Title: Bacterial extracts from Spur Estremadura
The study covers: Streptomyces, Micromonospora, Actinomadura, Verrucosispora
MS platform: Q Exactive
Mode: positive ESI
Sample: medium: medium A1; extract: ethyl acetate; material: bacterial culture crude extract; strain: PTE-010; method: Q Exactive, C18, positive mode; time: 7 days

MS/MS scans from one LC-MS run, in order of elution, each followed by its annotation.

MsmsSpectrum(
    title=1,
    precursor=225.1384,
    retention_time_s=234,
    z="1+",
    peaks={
    83.0859: 1,
    113.9638: 1,
    142.1590: 5,
    156.0808: 1,
    166.0650: (29, "C12H8N+ (C3H9N lost)"),
    167.0728: 4,
    168.0806: 1,
    182.0837: (7, "C12H10N2+•"),
    183.0916: (45, "C12H11N2+ (C3H6 lost)"),
    184.0755: 1,
    184.1694: 4,
    210.1150: 1,
    225.1384: (100, "C15H17N2+ (precursor)")
}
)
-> Composition C15H17N2+; not identified further. Estimated probability 1.00.

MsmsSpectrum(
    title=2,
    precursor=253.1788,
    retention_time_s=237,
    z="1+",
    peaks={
    83.0497: (12, "C5H7O+"),
    119.0857: (30, "C9H11+"),
    133.1012: (79, "C10H13+"),
    135.0805: (22, "C9H11O+"),
    147.0803: 22,
    157.1011: (42, "C12H13+ (C3H12O3 lost)"),
    159.1168: (27, "C12H15+ (C3H10O3 lost)"),
    161.0960: 16,
    171.1168: (15, "C13H15+ (C2H10O3 lost)"),
    175.1481: (49, "C13H19+ (C2H6O3 lost)"),
    193.1587: (19, "C13H21O+ (C2H4O2 lost)"),
    199.1482: (18, "C15H19+ (3 H2O lost)"),
    217.1586: (100, "C15H21O+ (2 H2O lost)"),
    235.1690: (32, "C15H23O2+ (H2O lost)")
}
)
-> C15H25O3+; most likely C15H24O3 as [M+H]+. No structure assigned. Estimated probability 0.94.

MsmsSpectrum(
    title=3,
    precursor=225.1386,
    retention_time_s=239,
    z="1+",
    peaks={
    83.0860: 2,
    113.9640: 1,
    142.1590: 10,
    156.0805: 1,
    159.9689: 1,
    166.0650: (29, "C12H8N+ (C3H9N lost)"),
    167.0728: 4,
    182.0838: (8, "C12H10N2+•"),
    183.0916: (44, "C12H11N2+ (C3H6 lost)"),
    184.0757: 1,
    184.1695: 9,
    207.1497: 1,
    210.1152: 1,
    225.1385: (100, "C15H17N2+ (precursor)")
}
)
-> C15H17N2+; most likely C15H16N2 as [M+H]+. No structure assigned. Estimated probability 0.96.

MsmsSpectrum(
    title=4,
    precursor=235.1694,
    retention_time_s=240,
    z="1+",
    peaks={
    101.0601: (51, "C5H9O2+"),
    119.0857: (14, "C9H11+"),
    133.1013: (13, "C10H13+"),
    135.0805: (14, "C9H11O+"),
    142.0296: 12,
    157.1013: (23, "C12H13+ (C3H10O2 lost)"),
    159.1168: (11, "C12H15+ (C3H8O2 lost)"),
    161.0961: (70, "C11H13O+ (C4H10O lost)"),
    170.9575: 11,
    175.1116: (39, "C12H15O+ (C3H8O lost)"),
    175.1481: (11, "C13H19+ (C2H4O2 lost)"),
    191.0702: 15,
    217.1587: (47, "C15H21O+ (H2O lost)"),
    235.1690: (100, "C15H23O2+ (precursor)")
}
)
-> Composition C15H23O2+; not identified further. Estimated probability 1.00.

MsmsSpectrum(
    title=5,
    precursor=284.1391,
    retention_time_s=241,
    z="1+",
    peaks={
    115.0868: (2, "C5H11N2O+"),
    125.0710: (2, "C6H9N2O+"),
    130.0651: (100, "C9H8N+ indolylmethyl (quinolinium)"),
    132.0807: (7, "C9H10N+"),
    153.0657: (2, "C7H9N2O2+"),
    155.0812: (1, "C7H11N2O2+"),
    159.0916: (3, "C10H11N2+ tryptophan immonium"),
    170.0599: (12, "C11H8NO+"),
    284.1391: (23, "C16H18N3O2+ (precursor)")
}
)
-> [M+H]+, C16H17N3O2, O=C1NC(Cc2c[nH]c3ccccc23)C(=O)N2CCCC12, cyclo(L-Trp-L-Pro) [level 2]. Class: Organic acids and derivatives / Carboxylic acids and derivatives.

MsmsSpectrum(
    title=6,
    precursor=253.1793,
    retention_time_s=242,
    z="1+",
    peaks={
    81.0703: (12, "C6H9+"),
    99.0807: (13, "C6H11O+"),
    119.0856: (6, "C9H11+"),
    133.1010: (9, "C10H13+"),
    135.0803: (7, "C9H11O+"),
    137.0959: (10, "C9H13O+"),
    157.1009: (9, "C12H13+ (C3H12O3 lost)"),
    161.0958: 48,
    175.1115: (23, "C12H15O+ (C3H10O2 lost)"),
    175.1475: (6, "C13H19+ (C2H6O3 lost)"),
    189.1634: (5, "C14H21+ (CH2O2 + H2O lost)"),
    217.1584: (32, "C15H21O+ (2 H2O lost)"),
    235.1688: (100, "C15H23O2+ (H2O lost)"),
    253.1780: (14, "C15H25O3+ (precursor)")
}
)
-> C15H25O3+; most likely C15H24O3 as [M+H]+. No structure assigned. Estimated probability 0.95.

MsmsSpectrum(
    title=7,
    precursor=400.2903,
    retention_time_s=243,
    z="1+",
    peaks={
    75.0446: (66, "C3H7O2+"),
    91.0393: (8, "C3H7O3+"),
    97.0652: (19, "C6H9O+"),
    99.0808: (25, "C6H11O+"),
    113.0599: (27, "C6H9O2+"),
    115.0755: (68, "C6H11O2+"),
    117.0911: (33, "C6H13O2+"),
    133.0859: (100, "C6H13O3+"),
    173.1171: (57, "C9H17O3+"),
    191.1276: (53, "C9H19O4+"),
    249.1694: 23,
    307.2115: (10, "C15H31O6+ (C3H11NO2 lost)"),
    325.2214: (11, "C15H33O7+ (C3H9NO lost)"),
    383.2635: (70, "C18H39O8+ (NH3 lost)")
}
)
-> C18H42NO8+; most likely C18H38O8 as [M+NH4]+. No structure assigned. Estimated probability 0.90.

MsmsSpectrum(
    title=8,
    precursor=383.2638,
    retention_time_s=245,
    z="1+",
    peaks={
    75.0447: (81, "C3H7O2+"),
    91.0395: (10, "C3H7O3+"),
    97.0652: (24, "C6H9O+"),
    99.0808: (27, "C6H11O+"),
    113.0600: (29, "C6H9O2+"),
    115.0756: (70, "C6H11O2+"),
    117.0912: (41, "C6H13O2+"),
    133.0860: (100, "C6H13O3+"),
    173.1172: (53, "C9H17O3+"),
    191.1277: (40, "C9H19O4+"),
    249.1697: (16, "C12H25O5+"),
    307.2112: (5, "C15H31O6+ (C3H8O2 lost)"),
    325.2219: (6, "C15H33O7+ (C3H6O lost)"),
    383.2640: (20, "C18H39O8+ (precursor)")
}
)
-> C18H39O8+; most likely C18H38O8 as [M+H]+. No structure assigned. Likely class: Organooxygen compounds. Estimated probability 0.91.

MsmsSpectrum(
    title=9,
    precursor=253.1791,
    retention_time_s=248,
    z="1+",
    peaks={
    81.0704: (11, "C6H9+"),
    98.9845: 9,
    99.0808: (11, "C6H11O+"),
    105.0338: (21, "C7H5O+"),
    119.0857: (8, "C9H11+"),
    133.1012: (9, "C10H13+"),
    137.0961: (9, "C9H13O+"),
    157.1010: (10, "C12H13+ (C3H12O3 lost)"),
    161.0959: 41,
    175.1116: (20, "C12H15O+ (C3H10O2 lost)"),
    189.1634: (8, "C14H21+ (CH2O2 + H2O lost)"),
    217.1585: (35, "C15H21O+ (2 H2O lost)"),
    235.1690: (100, "C15H23O2+ (H2O lost)"),
    253.1773: (28, "C15H25O3+ (precursor)")
}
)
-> C15H25O3+; most likely C15H24O3 as [M+H]+. No structure assigned. Estimated probability 0.93.

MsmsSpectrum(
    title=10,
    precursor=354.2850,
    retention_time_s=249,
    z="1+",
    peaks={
    89.0602: 3,
    99.0809: (5, "C6H11O+"),
    101.0963: 4,
    115.0758: (8, "C6H11O2+"),
    117.0912: (100, "C6H13O2+"),
    133.0862: 2,
    175.1328: (44, "C9H19O3+"),
    193.1433: 3,
    233.1745: 10,
    248.9001: 4,
    251.1857: 3,
    266.9109: 2,
    285.1122: 2,
    309.2270: (69, "C15H33O6+ (C2H7N lost)")
}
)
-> C17H40NO6+; most likely C17H36O6 as [M+NH4]+. No structure assigned. Likely class: Organooxygen compounds. Estimated probability 0.98.
Chance of each structure for C17H36O6 [M+NH4]+: CCOCC(C)OCC(C)OCC(C)OCC(C)OCC(C)O (0.43); CCOC(C)COC(C)COC(C)COC(C)COC(C)CO (0.11); CCOCCCOCCCOCCCOCCCOCCCO (in silico) (0.03); none of these (0.43)

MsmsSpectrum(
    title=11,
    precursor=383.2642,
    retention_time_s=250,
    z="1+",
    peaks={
    75.0447: (72, "C3H7O2+"),
    87.0445: (17, "C4H7O2+"),
    90.9773: 10,
    97.0651: (23, "C6H9O+"),
    99.0808: (27, "C6H11O+"),
    113.0601: (26, "C6H9O2+"),
    115.0756: (67, "C6H11O2+"),
    117.0912: (36, "C6H13O2+"),
    133.0859: (100, "C6H13O3+"),
    173.1172: (47, "C9H17O3+"),
    191.1276: (23, "C9H19O4+"),
    249.1697: (18, "C12H25O5+"),
    319.0742: 9,
    383.2684: (19, "C18H39O8+ (precursor)")
}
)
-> C18H39O8+; most likely C18H38O8 as [M+H]+. No structure assigned. Likely class: Organooxygen compounds. Estimated probability 0.95.

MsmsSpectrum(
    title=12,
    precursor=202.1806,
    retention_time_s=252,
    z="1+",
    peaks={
    83.0861: (16, "C6H11+"),
    88.9689: 4,
    115.9595: 2,
    125.1326: 3,
    128.9508: 23,
    133.9699: 2,
    142.1590: (100, "C9H20N+ (C2H4O2 lost)"),
    146.1045: 4,
    146.9613: 11,
    158.9613: 7,
    160.1696: (6, "C9H22NO+ (C2H2O lost)"),
    176.9717: 2,
    184.1695: (79, "C11H22NO+ (H2O lost)"),
    202.1803: (6, "C11H24NO2+ (precursor)")
}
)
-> C11H24NO2+; most likely C11H23NO2 as [M+H]+. No structure assigned. Estimated probability 0.99.
Chance of each structure for C11H23NO2 [M+H]+: N-(8-hydroxynonyl)acetamide, CC(=O)NCCCCCCCC(C)O (0.08); N-(9-hydroxynonyl)acetamide, CC(=O)NCCCCCCCCCO (0.06); none of these (0.86)

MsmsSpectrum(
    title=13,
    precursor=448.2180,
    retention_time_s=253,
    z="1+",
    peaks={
    89.0602: (71, "C4H9O2+"),
    133.0859: (18, "C6H13O3+"),
    149.0233: (100, "C8H5O3+"),
    177.1120: (16, "C8H17O4+"),
    193.0496: (10, "C10H9O4+"),
    195.1226: 3,
    237.0755: (9, "C12H13O5+"),
    277.1767: 5,
    281.1017: 7,
    325.1279: 21
}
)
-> C20H34NO10+; most likely C20H30O10 as [M+NH4]+. No structure assigned. Likely class: Benzene and substituted derivatives. Estimated probability 0.99.
Chance of each structure for C20H30O10 [M+NH4]+: O=C(OCCOCCOCCO)c1ccccc1C(=O)OCCOCCOCCO (0.43); O=C(OCCOCCOCCO)c1ccc(C(=O)OCCOCCOCCO)cc1 (0.06); O=C(OCCOCCO)c1ccccc1C(=O)OCCOCCOCCOCCO (in silico) (0.05); none of these (0.46)

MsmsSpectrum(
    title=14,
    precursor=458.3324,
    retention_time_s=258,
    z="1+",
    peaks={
    75.0446: (57, "C3H7O2+"),
    91.0395: (7, "C3H7O3+"),
    97.0652: (19, "C6H9O+"),
    99.0808: (26, "C6H11O+"),
    113.0599: (33, "C6H9O2+"),
    115.0756: (78, "C6H11O2+"),
    117.0912: (40, "C6H13O2+"),
    133.0859: (100, "C6H13O3+"),
    173.1171: (62, "C9H17O3+"),
    175.1329: (8, "C9H19O3+"),
    191.1277: (62, "C9H19O4+"),
    249.1695: (25, "C12H25O5+"),
    307.2112: 14,
    441.3056: (44, "C21H45O9+ (NH3 lost)")
}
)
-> C21H48NO9+; most likely C21H44O9 as [M+NH4]+. No structure assigned. Likely class: Organooxygen compounds. Estimated probability 0.99.

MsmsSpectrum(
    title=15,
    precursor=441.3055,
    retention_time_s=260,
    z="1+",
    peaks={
    75.0447: (67, "C3H7O2+"),
    91.0395: (6, "C3H7O3+"),
    97.0652: (23, "C6H9O+"),
    99.0809: (32, "C6H11O+"),
    113.0599: (33, "C6H9O2+"),
    115.0756: (81, "C6H11O2+"),
    117.0912: (42, "C6H13O2+"),
    133.0860: (100, "C6H13O3+"),
    173.1171: (56, "C9H17O3+"),
    175.1329: (6, "C9H19O3+"),
    191.1277: (41, "C9H19O4+"),
    249.1695: (14, "C12H25O5+"),
    307.2107: (6, "C15H31O6+"),
    441.3084: (10, "C21H45O9+ (precursor)")
}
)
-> C21H45O9+; most likely C21H44O9 as [M+H]+. No structure assigned. Likely class: Organooxygen compounds. Estimated probability 0.98.

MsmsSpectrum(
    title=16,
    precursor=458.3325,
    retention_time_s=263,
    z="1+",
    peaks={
    75.0447: (62, "C3H7O2+"),
    91.0394: (8, "C3H7O3+"),
    97.0652: (20, "C6H9O+"),
    99.0808: (29, "C6H11O+"),
    113.0600: (33, "C6H9O2+"),
    115.0756: (78, "C6H11O2+"),
    117.0912: (42, "C6H13O2+"),
    133.0860: (100, "C6H13O3+"),
    173.1172: (65, "C9H17O3+"),
    175.1328: (9, "C9H19O3+"),
    191.1277: (61, "C9H19O4+"),
    249.1695: (26, "C12H25O5+"),
    307.2115: 14,
    441.3056: (48, "C21H45O9+ (NH3 lost)")
}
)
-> C21H48NO9+; most likely C21H44O9 as [M+NH4]+. No structure assigned. Likely class: Organooxygen compounds. Estimated probability 0.99.

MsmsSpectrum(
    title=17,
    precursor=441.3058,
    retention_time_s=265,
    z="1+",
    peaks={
    75.0447: (74, "C3H7O2+"),
    91.0394: (8, "C3H7O3+"),
    97.0652: (23, "C6H9O+"),
    99.0808: (29, "C6H11O+"),
    113.0600: (33, "C6H9O2+"),
    115.0756: (78, "C6H11O2+"),
    117.0912: (43, "C6H13O2+"),
    133.0860: (100, "C6H13O3+"),
    173.1173: (55, "C9H17O3+"),
    175.1329: (7, "C9H19O3+"),
    191.1277: (39, "C9H19O4+"),
    249.1699: (15, "C12H25O5+"),
    307.2113: (7, "C15H31O6+"),
    441.3049: (10, "C21H45O9+ (precursor)")
}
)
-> C21H45O9+; most likely C21H44O9 as [M+H]+. No structure assigned. Likely class: Organooxygen compounds. Estimated probability 0.98.

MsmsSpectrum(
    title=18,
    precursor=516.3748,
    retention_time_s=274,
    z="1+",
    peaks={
    75.0447: (53, "C3H7O2+"),
    97.0652: (23, "C6H9O+"),
    99.0808: (31, "C6H11O+"),
    113.0599: (34, "C6H9O2+"),
    115.0756: (79, "C6H11O2+"),
    117.0912: (46, "C6H13O2+"),
    133.0859: (100, "C6H13O3+"),
    173.1171: (73, "C9H17O3+"),
    175.1329: (11, "C9H19O3+"),
    191.1277: (59, "C9H19O4+"),
    231.1591: (9, "C12H23O4+"),
    249.1693: (30, "C12H25O5+"),
    307.2107: 20,
    499.3466: (31, "C24H51O10+ (NH3 lost)")
}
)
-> C24H54NO10+; most likely C24H50O10 as [M+NH4]+. No structure assigned. Estimated probability 0.96.

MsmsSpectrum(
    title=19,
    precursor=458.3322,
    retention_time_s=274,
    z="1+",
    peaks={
    75.0447: (60, "C3H7O2+"),
    97.0652: (20, "C6H9O+"),
    99.0809: (25, "C6H11O+"),
    113.0599: (32, "C6H9O2+"),
    115.0756: (73, "C6H11O2+"),
    117.0912: (46, "C6H13O2+"),
    133.0859: (100, "C6H13O3+"),
    173.1172: (64, "C9H17O3+"),
    175.1332: (10, "C9H19O3+"),
    191.1276: (60, "C9H19O4+"),
    249.1692: (23, "C12H25O5+"),
    307.2110: 22,
    383.2636: (9, "C18H39O8+ (C3H9NO lost)"),
    441.3051: (57, "C21H45O9+ (NH3 lost)")
}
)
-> C21H48NO9+; most likely C21H44O9 as [M+NH4]+. No structure assigned. Likely class: Organooxygen compounds. Estimated probability 0.99.

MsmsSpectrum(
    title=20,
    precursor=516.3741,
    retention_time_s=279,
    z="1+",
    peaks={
    75.0447: (60, "C3H7O2+"),
    97.0652: (21, "C6H9O+"),
    99.0808: (27, "C6H11O+"),
    113.0600: (35, "C6H9O2+"),
    115.0756: (81, "C6H11O2+"),
    117.0912: (54, "C6H13O2+"),
    133.0859: (100, "C6H13O3+"),
    173.1171: (73, "C9H17O3+"),
    175.1326: (11, "C9H19O3+"),
    191.1277: (64, "C9H19O4+"),
    249.1694: (31, "C12H25O5+"),
    307.2110: 17,
    365.2536: 8,
    499.3474: (33, "C24H51O10+ (NH3 lost)")
}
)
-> C24H54NO10+; most likely C24H50O10 as [M+NH4]+. No structure assigned. Estimated probability 0.96.

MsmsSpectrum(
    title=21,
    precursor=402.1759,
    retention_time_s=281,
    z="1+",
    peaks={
    87.0445: (100, "C4H7O2+"),
    89.0602: (18, "C4H9O2+"),
    131.0703: (19, "C6H11O3+"),
    149.0233: (63, "C8H5O3+"),
    193.0493: 1,
    237.0755: (5, "C12H13O5+"),
    279.0861: 7
}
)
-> C18H28NO9+; most likely C18H24O9 as [M+NH4]+. No structure assigned. Likely class: Benzene and substituted derivatives. Estimated probability 1.00.
Chance of each structure for C18H24O9 [M+NH4]+: CC(=O)OCCOCCOC(=O)c1ccccc1C(=O)OCCOCCO (in silico) (0.20); none of these (0.80)

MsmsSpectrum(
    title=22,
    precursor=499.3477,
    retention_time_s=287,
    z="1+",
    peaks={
    75.0447: (70, "C3H7O2+"),
    91.0394: (9, "C3H7O3+"),
    97.0652: (26, "C6H9O+"),
    99.0808: (31, "C6H11O+"),
    113.0599: (35, "C6H9O2+"),
    115.0756: (81, "C6H11O2+"),
    117.0912: (47, "C6H13O2+"),
    133.0859: (100, "C6H13O3+"),
    173.1172: (59, "C9H17O3+"),
    175.1328: (10, "C9H19O3+"),
    191.1277: (46, "C9H19O4+"),
    201.1234: 21,
    249.1696: (18, "C12H25O5+"),
    299.1961: 10
}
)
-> C24H51O10+; most likely C24H50O10 as [M+H]+. No structure assigned. Estimated probability 0.91.

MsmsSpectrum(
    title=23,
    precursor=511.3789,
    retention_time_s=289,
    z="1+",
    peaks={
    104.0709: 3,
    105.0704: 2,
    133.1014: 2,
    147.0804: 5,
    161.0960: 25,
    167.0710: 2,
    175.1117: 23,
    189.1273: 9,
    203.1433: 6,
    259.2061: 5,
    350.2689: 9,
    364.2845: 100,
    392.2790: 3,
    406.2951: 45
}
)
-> No confident match or formula.

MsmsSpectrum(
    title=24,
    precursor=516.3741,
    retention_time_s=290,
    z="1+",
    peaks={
    75.0447: (58, "C3H7O2+"),
    97.0652: (21, "C6H9O+"),
    99.0809: (28, "C6H11O+"),
    113.0600: (34, "C6H9O2+"),
    115.0756: (78, "C6H11O2+"),
    117.0913: (44, "C6H13O2+"),
    133.0860: (100, "C6H13O3+"),
    173.1172: (69, "C9H17O3+"),
    175.1328: (15, "C9H19O3+"),
    191.1277: (63, "C9H19O4+"),
    249.1694: (31, "C12H25O5+"),
    307.2111: 20,
    365.2529: 10,
    499.3476: (36, "C24H51O10+ (NH3 lost)")
}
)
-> C24H54NO10+; most likely C24H50O10 as [M+NH4]+. No structure assigned. Estimated probability 0.96.

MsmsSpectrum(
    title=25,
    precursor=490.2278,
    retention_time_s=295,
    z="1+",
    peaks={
    87.0446: (100, "C4H7O2+"),
    89.0602: (25, "C4H9O2+"),
    131.0703: (23, "C6H11O3+"),
    133.0858: (9, "C6H13O3+"),
    149.0233: (12, "C8H5O3+"),
    177.1121: (8, "C8H17O4+"),
    193.0495: (5, "C10H9O4+"),
    219.1229: 4,
    237.0755: 2,
    279.0864: 6,
    281.1016: 2,
    323.1114: 4,
    325.1288: (9, "C16H21O7+"),
    343.2424: 8
}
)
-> C22H36NO11+; most likely C22H32O11 as [M+NH4]+. No structure assigned. Likely class: Benzene and substituted derivatives. Estimated probability 0.97.

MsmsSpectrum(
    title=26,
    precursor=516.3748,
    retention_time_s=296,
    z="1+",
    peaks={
    75.0447: (64, "C3H7O2+"),
    97.0652: (19, "C6H9O+"),
    99.0810: (27, "C6H11O+"),
    113.0600: (33, "C6H9O2+"),
    115.0756: (79, "C6H11O2+"),
    117.0912: (57, "C6H13O2+"),
    133.0860: (100, "C6H13O3+"),
    173.1173: (68, "C9H17O3+"),
    175.1331: (12, "C9H19O3+"),
    191.1277: (50, "C9H19O4+"),
    249.1699: (30, "C12H25O5+"),
    307.2114: 22,
    369.2578: 15,
    499.3481: (43, "C24H51O10+ (NH3 lost)")
}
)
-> C24H54NO10+; most likely C24H50O10 as [M+NH4]+. No structure assigned. Estimated probability 0.96.

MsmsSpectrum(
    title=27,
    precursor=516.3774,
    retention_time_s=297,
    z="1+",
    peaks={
    75.0447: (56, "C3H7O2+"),
    97.0652: (20, "C6H9O+"),
    99.0807: (29, "C6H11O+"),
    113.0601: (37, "C6H9O2+"),
    115.0756: (78, "C6H11O2+"),
    117.0913: (52, "C6H13O2+"),
    133.0860: (100, "C6H13O3+"),
    135.0807: (7, "C9H11O+"),
    173.1172: (64, "C9H17O3+"),
    191.1277: (55, "C9H19O4+"),
    249.1696: (26, "C12H25O5+"),
    307.2106: 16,
    369.2562: 20,
    499.3471: (36, "C24H51O10+ (NH3 lost)")
}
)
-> C24H54NO10+; most likely C24H50O10 as [M+NH4]+. No structure assigned. Estimated probability 0.96.

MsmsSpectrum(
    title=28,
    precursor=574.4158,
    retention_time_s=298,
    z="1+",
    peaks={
    75.0447: (59, "C3H7O2+"),
    97.0652: (23, "C6H9O+"),
    99.0808: (31, "C6H11O+"),
    113.0599: (36, "C6H9O2+"),
    115.0756: (88, "C6H11O2+"),
    117.0912: (60, "C6H13O2+"),
    133.0859: (100, "C6H13O3+"),
    173.1171: (75, "C9H17O3+"),
    175.1328: (17, "C9H19O3+"),
    191.1277: (59, "C9H19O4+"),
    231.1589: (11, "C12H23O4+"),
    249.1693: (31, "C12H25O5+"),
    307.2113: (18, "C15H31O6+"),
    557.3890: (18, "C27H57O11+ (NH3 lost)")
}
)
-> C27H60NO11+; most likely C27H56O11 as [M+NH4]+. No structure assigned. Estimated probability 0.96.

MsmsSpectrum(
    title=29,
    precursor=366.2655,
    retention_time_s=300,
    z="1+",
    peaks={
    88.0762: (10, "C4H10NO+"),
    106.0866: (95, "C4H12NO2+"),
    121.0652: 4,
    135.0439: 3,
    148.0970: (9, "C6H14NO3+"),
    149.0600: 3,
    149.0962: 2,
    163.0753: (12, "C10H11O2+"),
    177.0909: (37, "C11H13O2+"),
    191.1065: (55, "C12H15O2+"),
    205.1221: (19, "C13H17O2+"),
    219.1377: 4,
    261.1847: (76, "C17H25O2+"),
    366.2636: (100, "C21H36NO4+ (precursor)")
}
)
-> C21H36NO4+; most likely C21H35NO4 as [M+H]+. No structure assigned. Estimated probability 0.94.

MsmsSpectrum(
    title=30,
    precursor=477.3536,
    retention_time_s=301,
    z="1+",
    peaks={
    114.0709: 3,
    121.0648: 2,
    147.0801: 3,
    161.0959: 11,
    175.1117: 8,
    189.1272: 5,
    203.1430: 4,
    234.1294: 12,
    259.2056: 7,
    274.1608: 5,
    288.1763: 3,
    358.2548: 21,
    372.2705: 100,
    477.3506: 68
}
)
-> Unassigned.
